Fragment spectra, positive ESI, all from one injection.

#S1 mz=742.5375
115.0739 [0.046]
120.9043 [0.047]
147.1007 [0.120] C7H15O3+
147.1078 [0.161]
147.1150 [0.097]
329.2353 [0.089]
359.3051 [0.071]
601.5185 [1.000] C39H69O4+
608.0358 [0.070]
-> [M+H]+ of PE 36:3, C41H76NO8P (rule-based lipid annotation). Only the total of carbons and double bonds is known. RT 704 s.

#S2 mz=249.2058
57.0698 [0.086] C4H9+
59.0490 [1.000] C3H7O+
97.9443 [0.046]
101.8726 [0.037]
115.1115 [0.162] C7H15O+
117.0910 [0.059] C6H13O2+
147.1065 [0.055]
173.1533 [0.142] C10H21O2+ (loss of C3H8O2)
180.9039 [0.066]
188.0590 [0.051]
215.7643 [0.040]
222.1464 [0.048]
-> Ion C13H29O4+, likely [M+H]+ of C13H28O4; structure open. Class: Organooxygen compounds. RT 384 s.
Candidates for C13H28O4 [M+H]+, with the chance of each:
  11% Tri(propylene glycol) butyl ether, CCCCOCC(C)OCC(C)OCC(C)O
  4% 2-[2-(2-butoxypropoxy)propoxy]propan-1-ol, CCCCOC(C)COC(C)COC(C)CO
  3% 3-[3-(3-butoxypropoxy)propoxy]propan-1-ol, CCCCOCCCOCCCOCCCO
  82% something else

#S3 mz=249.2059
57.0697 [0.108] C4H9+
59.0490 [1.000] C3H7O+
64.9477 [0.035]
69.8832 [0.037]
102.8639 [0.043]
115.1115 [0.151] C7H15O+
117.0913 [0.082] C6H13O2+
124.0918 [0.036]
173.1532 [0.071] C10H21O2+ (loss of C3H8O2)
197.1345 [0.041]
212.9488 [0.044]
-> Ion C13H29O4+, likely [M+H]+ of C13H28O4; structure open. Class: Organooxygen compounds. RT 469 s.
Candidates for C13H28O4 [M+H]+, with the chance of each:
  11% Tri(propylene glycol) butyl ether, CCCCOCC(C)OCC(C)OCC(C)O
  4% 2-[2-(2-butoxypropoxy)propoxy]propan-1-ol, CCCCOC(C)COC(C)COC(C)CO
  3% 3-[3-(3-butoxypropoxy)propoxy]propan-1-ol, CCCCOCCCOCCCOCCCO
  82% something else

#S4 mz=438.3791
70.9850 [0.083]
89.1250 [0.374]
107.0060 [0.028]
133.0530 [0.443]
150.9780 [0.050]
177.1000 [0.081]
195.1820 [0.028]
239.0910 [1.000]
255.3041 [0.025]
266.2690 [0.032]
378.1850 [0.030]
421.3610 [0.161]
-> No annotation. RT 654 s.

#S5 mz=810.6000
184.0721 [1.000] C5H15NO4P+
208.0080 [0.034]
810.5970 [0.219] C46H85NO8P+ (precursor)
-> Ion C46H85NO8P+, likely [M+H]+ of C46H84NO8P; structure open. Class: Glycerophospholipids. RT 703 s.

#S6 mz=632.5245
81.0100 [0.032]
84.9330 [0.039]
95.0214 [0.033]
147.1050 [0.085]
147.1123 [0.102]
147.1189 [0.050]
261.2211 [0.123] C18H29O+
263.2370 [0.043] C18H31O+
333.2425 [0.045] C21H33O3+
335.2578 [1.000] C21H35O3+
337.2735 [0.986] C21H37O3+
339.2902 [0.070]
489.1574 [0.039]
516.3792 [0.038]
518.9722 [0.038]
549.5239 [0.036]
583.1938 [0.041]
597.4877 [0.697] C39H65O4+ (loss of H2O + NH3)
615.4980 [0.578] C39H67O5+ (loss of NH3)
-> Head-group and chain ions give diacylglycerol: DG 18:2_18:3, C39H66O5, [M+NH4]+. RT 708 s.

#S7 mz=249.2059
57.0697 [0.087] C4H9+
59.0489 [1.000] C3H7O+
72.9606 [0.031]
115.1114 [0.127] C7H15O+
117.0908 [0.063] C6H13O2+
123.1552 [0.034]
147.0993 [0.046]
147.1061 [0.110]
147.1135 [0.074]
147.1200 [0.053]
164.0772 [0.033]
173.1536 [0.065] C10H21O2+ (loss of C3H8O2)
-> Ion C13H29O4+, likely [M+H]+ of C13H28O4; structure open. Class: Organooxygen compounds. RT 503 s.
Candidates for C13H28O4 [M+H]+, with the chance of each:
  11% Tri(propylene glycol) butyl ether, CCCCOCC(C)OCC(C)OCC(C)O
  4% 2-[2-(2-butoxypropoxy)propoxy]propan-1-ol, CCCCOC(C)COC(C)COC(C)CO
  3% 3-[3-(3-butoxypropoxy)propoxy]propan-1-ol, CCCCOCCCOCCCOCCCO
  82% something else

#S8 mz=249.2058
54.9665 [0.030]
57.0697 [0.104] C4H9+
59.0489 [1.000] C3H7O+
89.9119 [0.035]
112.0388 [0.035]
115.1114 [0.107] C7H15O+
117.0909 [0.062] C6H13O2+
136.8239 [0.032]
154.8134 [0.034]
173.1533 [0.092] C10H21O2+ (loss of C3H8O2)
214.8352 [0.039]
233.9721 [0.033]
-> Ion C13H29O4+, likely [M+H]+ of C13H28O4; structure open. Class: Organooxygen compounds. RT 432 s.
Candidates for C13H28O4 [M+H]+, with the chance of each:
  11% Tri(propylene glycol) butyl ether, CCCCOCC(C)OCC(C)OCC(C)O
  4% 2-[2-(2-butoxypropoxy)propoxy]propan-1-ol, CCCCOC(C)COC(C)COC(C)CO
  3% 3-[3-(3-butoxypropoxy)propoxy]propan-1-ol, CCCCOCCCOCCCOCCCO
  82% something else

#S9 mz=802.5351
143.1859 [0.046]
146.9815 [1.000] C2H5NaO4P+
147.0988 [0.087]
147.1057 [0.154]
147.1128 [0.117]
147.1201 [0.097]
211.7545 [0.065]
217.8154 [0.060]
289.7854 [0.062]
315.1250 [0.066]
409.1769 [0.077]
442.9997 [0.067]
463.2230 [0.071] C25H36O6P+
465.2354 [0.091]
562.3367 [0.066]
597.4880 [0.239] C39H65O4+
619.4689 [0.899]
-> Ion C44H78NNaO8P+, likely [M+Na]+ of C44H78NO8P; structure open. Class: Glycerophospholipids. RT 498 s.

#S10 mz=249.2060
56.9510 [0.037]
57.0698 [0.086] C4H9+
59.0490 [1.000] C3H7O+
74.9493 [0.040]
115.1115 [0.098] C7H15O+
120.9797 [0.042]
147.0951 [0.054]
147.1017 [0.071] C7H15O3+
147.1085 [0.136]
147.1152 [0.080]
147.1222 [0.042]
170.1460 [0.046]
173.1535 [0.061] C10H21O2+ (loss of C3H8O2)
176.9686 [0.040]
-> Ion C13H29O4+, likely [M+H]+ of C13H28O4; structure open. Class: Organooxygen compounds. RT 465 s.
Candidates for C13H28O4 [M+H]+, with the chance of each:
  11% Tri(propylene glycol) butyl ether, CCCCOCC(C)OCC(C)OCC(C)O
  4% 2-[2-(2-butoxypropoxy)propoxy]propan-1-ol, CCCCOC(C)COC(C)COC(C)CO
  3% 3-[3-(3-butoxypropoxy)propoxy]propan-1-ol, CCCCOCCCOCCCOCCCO
  82% something else

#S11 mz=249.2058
55.9258 [0.032]
57.0697 [0.105] C4H9+
59.0489 [1.000] C3H7O+
115.1114 [0.133] C7H15O+
117.0906 [0.084] C6H13O2+
137.9071 [0.036]
173.1533 [0.043] C10H21O2+ (loss of C3H8O2)
180.8945 [0.036]
180.9035 [0.056]
198.9286 [0.042]
-> Ion C13H29O4+, likely [M+H]+ of C13H28O4; structure open. Class: Organooxygen compounds. RT 436 s.
Candidates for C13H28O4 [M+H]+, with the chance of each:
  11% Tri(propylene glycol) butyl ether, CCCCOCC(C)OCC(C)OCC(C)O
  4% 2-[2-(2-butoxypropoxy)propoxy]propan-1-ol, CCCCOC(C)COC(C)COC(C)CO
  3% 3-[3-(3-butoxypropoxy)propoxy]propan-1-ol, CCCCOCCCOCCCOCCCO
  82% something else

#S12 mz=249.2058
57.0697 [0.088] C4H9+
59.0490 [1.000] C3H7O+
89.9643 [0.031]
94.0651 [0.031]
115.1115 [0.115] C7H15O+
117.0907 [0.078] C6H13O2+
119.1463 [0.033]
147.0972 [0.031]
147.1036 [0.062]
147.1104 [0.098]
147.1170 [0.043] C11H15+
173.1535 [0.097] C10H21O2+ (loss of C3H8O2)
180.9032 [0.044]
-> Ion C13H29O4+, likely [M+H]+ of C13H28O4; structure open. Class: Organooxygen compounds. RT 621 s.
Candidates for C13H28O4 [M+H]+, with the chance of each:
  11% Tri(propylene glycol) butyl ether, CCCCOCC(C)OCC(C)OCC(C)O
  4% 2-[2-(2-butoxypropoxy)propoxy]propan-1-ol, CCCCOC(C)COC(C)COC(C)CO
  3% 3-[3-(3-butoxypropoxy)propoxy]propan-1-ol, CCCCOCCCOCCCOCCCO
  82% something else

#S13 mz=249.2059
57.0697 [0.111] C4H9+
59.0489 [1.000] C3H7O+
87.8730 [0.035]
115.1114 [0.151] C7H15O+
117.0909 [0.062] C6H13O2+
137.9950 [0.034]
145.1206 [0.036]
147.0936 [0.038]
147.1006 [0.058] C7H15O3+
147.1075 [0.117]
147.1147 [0.073]
147.1216 [0.046]
158.7992 [0.035]
173.1536 [0.076] C10H21O2+ (loss of C3H8O2)
180.9034 [0.043]
188.9634 [0.050]
-> Ion C13H29O4+, likely [M+H]+ of C13H28O4; structure open. Class: Organooxygen compounds. RT 539 s.
Candidates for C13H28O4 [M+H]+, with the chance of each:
  11% Tri(propylene glycol) butyl ether, CCCCOCC(C)OCC(C)OCC(C)O
  4% 2-[2-(2-butoxypropoxy)propoxy]propan-1-ol, CCCCOC(C)COC(C)COC(C)CO
  3% 3-[3-(3-butoxypropoxy)propoxy]propan-1-ol, CCCCOCCCOCCCOCCCO
  82% something else

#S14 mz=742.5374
88.9244 [0.025]
94.9038 [0.022]
114.0626 [0.027]
143.1033 [0.033]
147.0938 [0.052]
147.1002 [0.065]
147.1070 [0.120]
147.1141 [0.088]
147.1213 [0.053]
190.2357 [0.036]
194.8721 [0.045]
230.2755 [0.039]
294.2603 [0.050]
296.1461 [0.037]
443.8110 [0.044]
514.1816 [0.040]
557.4650 [0.041]
601.5179 [1.000] C39H69O4+
618.3885 [0.042]
-> Lipid: PE 36:3 (C41H76NO8P, [M+H]+). Sum composition; the individual chains are not resolved. RT 700 s.

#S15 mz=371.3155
71.0853 [0.099] C5H11+
75.8743 [0.026]
87.9140 [0.033]
101.0442 [0.027]
101.0595 [0.056] C5H9O2+
111.0438 [0.283] C6H7O2+
129.0544 [1.000] C6H9O3+
147.0649 [0.957] C6H11O4+
147.1010 [0.061] C7H15O3+
147.1076 [0.086]
147.1148 [0.065]
176.9652 [0.032]
195.9285 [0.037]
241.1796 [0.082] C14H25O3+
259.1906 [0.094] C14H27O4+
-> Ion C22H43O4+, likely [M+H]+ of C22H42O4; structure open. Class: Fatty Acyls. RT 332 s.
Candidates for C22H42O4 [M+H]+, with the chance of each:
  30% Di(2-ethylhexyl) adipate, CCCCC(CC)COC(=O)CCCCC(=O)OCC(CC)CCCC
  5% bis(2,2,4-trimethylpentyl) hexanedioate, CC(C)CC(C)(C)COC(=O)CCCCC(=O)OCC(C)(C)CC(C)C
  4% Dioctyl adipate, CCCCCCCCOC(=O)CCCCC(=O)OCCCCCCCC
  61% something else

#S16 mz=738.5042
95.0855 [0.035]
109.1009 [0.028]
120.9660 [0.586]
123.1168 [0.026]
139.0243 [0.024]
145.9975 [0.032]
147.0990 [0.043]
147.1062 [0.055]
147.1135 [0.058]
147.1207 [0.025]
164.0083 [0.945] C2H8NNaO4P+
205.9594 [0.026]
225.1169 [0.025]
229.8250 [0.027]
239.2367 [0.028]
263.2373 [0.035]
304.0201 [0.033]
312.1361 [0.026]
415.2217 [0.043] C19H37NaO6P+
424.3250 [0.027]
433.2322 [0.032]
439.2223 [0.141] C21H37NaO6P+
562.3458 [0.032]
575.5035 [0.609] C37H67O4+
597.4854 [1.000]
615.4935 [0.042] C37H68NaO5+
621.5440 [0.031]
695.4648 [0.059]
-> Ion C39H74NNaO8P+, likely [M+Na]+ of C39H74NO8P; structure open. Class: Glycerophospholipids. RT 677 s.

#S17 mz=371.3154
63.9188 [0.061]
68.0973 [0.053]
71.0852 [0.052] C5H11+
78.0422 [0.054]
92.9360 [0.061]
101.0595 [0.088] C5H9O2+
111.0438 [0.276] C6H7O2+
129.0543 [1.000] C6H9O3+
144.8939 [0.059]
147.0649 [0.842] C6H11O4+
147.1117 [0.067]
241.1786 [0.083] C14H25O3+
255.8767 [0.060]
259.1886 [0.061]
269.1601 [0.056]
271.8521 [0.060]
342.2803 [0.059]
355.0687 [0.140]
-> Ion C22H43O4+, likely [M+H]+ of C22H42O4; structure open. Class: Fatty Acyls. RT 356 s.
Candidates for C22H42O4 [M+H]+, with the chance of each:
  30% Di(2-ethylhexyl) adipate, CCCCC(CC)COC(=O)CCCCC(=O)OCC(CC)CCCC
  5% bis(2,2,4-trimethylpentyl) hexanedioate, CC(C)CC(C)(C)COC(=O)CCCCC(=O)OCC(C)(C)CC(C)C
  4% Dioctyl adipate, CCCCCCCCOC(=O)CCCCC(=O)OCCCCCCCC
  61% something else

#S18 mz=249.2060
57.0698 [0.076] C4H9+
59.0490 [1.000] C3H7O+
115.1115 [0.123] C7H15O+
117.0907 [0.059] C6H13O2+
128.9355 [0.042]
147.0973 [0.080]
147.1041 [0.110]
147.1118 [0.118]
147.1183 [0.061]
166.0493 [0.039]
173.1535 [0.049] C10H21O2+ (loss of C3H8O2)
-> Ion C13H29O4+, likely [M+H]+ of C13H28O4; structure open. Class: Organooxygen compounds. RT 583 s.
Candidates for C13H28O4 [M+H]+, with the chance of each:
  11% Tri(propylene glycol) butyl ether, CCCCOCC(C)OCC(C)OCC(C)O
  4% 2-[2-(2-butoxypropoxy)propoxy]propan-1-ol, CCCCOC(C)COC(C)COC(C)CO
  3% 3-[3-(3-butoxypropoxy)propoxy]propan-1-ol, CCCCOCCCOCCCOCCCO
  82% something else

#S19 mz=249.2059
57.0698 [0.090] C4H9+
59.0490 [1.000] C3H7O+
99.9620 [0.031]
115.1114 [0.093] C7H15O+
117.0909 [0.079] C6H13O2+
147.0955 [0.032]
147.1023 [0.056] C7H15O3+
147.1091 [0.109]
147.1160 [0.067] C11H15+
173.1534 [0.106] C10H21O2+ (loss of C3H8O2)
179.9633 [0.036]
180.9038 [0.035]
190.8950 [0.036]
-> Ion C13H29O4+, likely [M+H]+ of C13H28O4; structure open. Class: Organooxygen compounds. RT 531 s.
Candidates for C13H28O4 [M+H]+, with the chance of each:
  11% Tri(propylene glycol) butyl ether, CCCCOCC(C)OCC(C)OCC(C)O
  4% 2-[2-(2-butoxypropoxy)propoxy]propan-1-ol, CCCCOC(C)COC(C)COC(C)CO
  3% 3-[3-(3-butoxypropoxy)propoxy]propan-1-ol, CCCCOCCCOCCCOCCCO
  82% something else

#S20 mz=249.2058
57.0698 [0.076] C4H9+
58.0861 [0.032]
59.0489 [1.000] C3H7O+
61.9791 [0.031]
92.9712 [0.039]
98.0763 [0.030]
115.1114 [0.133] C7H15O+
117.0906 [0.063] C6H13O2+
130.9837 [0.034]
158.8666 [0.034]
173.1535 [0.082] C10H21O2+ (loss of C3H8O2)
180.9038 [0.058]
-> Ion C13H29O4+, likely [M+H]+ of C13H28O4; structure open. Class: Organooxygen compounds. RT 337 s.
Candidates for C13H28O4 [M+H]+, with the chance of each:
  11% Tri(propylene glycol) butyl ether, CCCCOCC(C)OCC(C)OCC(C)O
  4% 2-[2-(2-butoxypropoxy)propoxy]propan-1-ol, CCCCOC(C)COC(C)COC(C)CO
  3% 3-[3-(3-butoxypropoxy)propoxy]propan-1-ol, CCCCOCCCOCCCOCCCO
  82% something else

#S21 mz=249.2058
57.0697 [0.069] C4H9+
59.0489 [1.000] C3H7O+
93.9208 [0.035]
115.1113 [0.154] C7H15O+
117.0906 [0.064] C6H13O2+
173.1531 [0.090] C10H21O2+ (loss of C3H8O2)
192.2476 [0.038]
-> Ion C13H29O4+, likely [M+H]+ of C13H28O4; structure open. Class: Organooxygen compounds. RT 625 s.
Candidates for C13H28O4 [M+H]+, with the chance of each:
  11% Tri(propylene glycol) butyl ether, CCCCOCC(C)OCC(C)OCC(C)O
  4% 2-[2-(2-butoxypropoxy)propoxy]propan-1-ol, CCCCOC(C)COC(C)COC(C)CO
  3% 3-[3-(3-butoxypropoxy)propoxy]propan-1-ol, CCCCOCCCOCCCOCCCO
  82% something else

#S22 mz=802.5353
93.0696 [0.026]
95.0854 [0.028]
107.0852 [0.026]
126.0046 [0.021]
135.1162 [0.024]
146.9815 [1.000] C2H5NaO4P+
147.1023 [0.051]
147.1091 [0.074]
147.1157 [0.056] C11H15+
147.1228 [0.033]
199.0634 [0.027]
224.0883 [0.026]
272.8421 [0.029]
395.4763 [0.031]
442.3789 [0.030]
597.4873 [0.245] C39H65O4+
611.9359 [0.034]
619.4145 [0.058]
619.4690 [0.855]
628.3715 [0.034]
-> Ion C44H78NNaO8P+, likely [M+Na]+ of C44H78NO8P; structure open. Class: Glycerophospholipids. RT 494 s.

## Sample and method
Sample origin: Komagataella phaffii
MS platform: Orbitrap ID-X
Material: yeast cells
Method: reverse phase, positive mode, MSn (MS3) on Orbitrap ID-X
Data set: Komagataella phaffii lipids RP IDX
Keywords: yeast, RP, lipids
Repository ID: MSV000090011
